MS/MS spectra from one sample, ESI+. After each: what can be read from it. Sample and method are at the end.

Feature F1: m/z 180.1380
strong (>30%): 162.127 [C11H16N+ (loss of H2O)] 180.138 [precursor]
weak (<5%): 93.069 [C7H9+ (loss of C4H9NO)] 99.979 114.954 115.055 116.072 124.050 128.976 162.203 163.130 164.126
Result: Composition C11H18NO+; not identified further. RT 1.5 min.

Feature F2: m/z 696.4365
strong (>30%): 696.436 [precursor]
medium (5-30%): 133.086 [C6H13O3+ (*CCOCCOCCO)] 177.113 [C8H17O4+ (*CCOCCOCCOCCO)] 679.408 [C30H63O16+ (loss of NH3)] 680.423
weak (<5%): 89.047 89.062 [C4H9O2+ (*CCOCCO)] 134.057 178.116 221.139 [C10H21O5+ (*CCOCCOCCOCCOCCO)] 281.814 412.081 415.257 [C18H39O10+ (*OCCOCCOCCOCCOCCOCCOCCOCCOCCO)] 508.935 529.335 570.941 693.862 694.374
Result: [M+NH4]+ of C30H62O16: HO-PEG15-OH, OCCOCCOCCOCCOCCOCCOCCOCCOCCOCCOCCOCCOCCOCCOCCO. Likely class: Organooxygen compounds. RT 3.1 min.
Structure candidates for C30H62O16 [M+NH4]+, most likely first: 1.00 HO-PEG15-OH, OCCOCCOCCOCCOCCOCCOCCOCCOCCOCCOCCOCCOCCOCCOCCO | 0.00 none of these

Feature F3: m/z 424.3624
strong (>30%): 407.337 [C22H47O6+ (loss of NH3)]
medium (5-30%): 133.085 177.114 239.143 407.047 408.340 424.364 [precursor]
weak (<5%): 108.062 169.192 170.198 257.247 258.278 315.191 383.196 407.456 409.348 422.254 422.725
Result: Composition C22H50NO6+; not identified further. This ion alone may not settle the call. RT 6.7 min.

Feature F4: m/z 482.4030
strong (>30%): 283.174 [C12H27O7+ (loss of C13H29N)]
medium (5-30%): 89.060 133.085 284.176 465.380 [C25H53O7+ (loss of NH3)] 482.400 [precursor]
weak (<5%): 177.110 239.153 268.275 289.201 297.113 359.208 401.188 421.192 439.208 457.183 466.381 480.362
Result: Ion C25H56NO7+, likely [M+NH4]+ of C25H52O7; structure open. RT 6.9 min.
Structure candidates for C25H52O7 [M+NH4]+, most likely first: 0.30 CCCCCCCCCCCCCOCCOCCOCCOCCOCCOCCO | 0.06 CCCCCCCCCCCC(C)OCCOCCOCCOCCOCCOCCO (in silico) | 0.03 CCCCCCC(CCCCC)COCCOCCOCCOCCOCCOCCO | 0.61 none of these

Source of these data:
Organism or sample type: Homo sapiens
Instrument: maXis
Clinical group: healthy
Extract: ethanol-water 1:1
Method: C18 reverse phase, ESI positive, maXis
Material: facial skin swab
Study: Shiseido skin samples
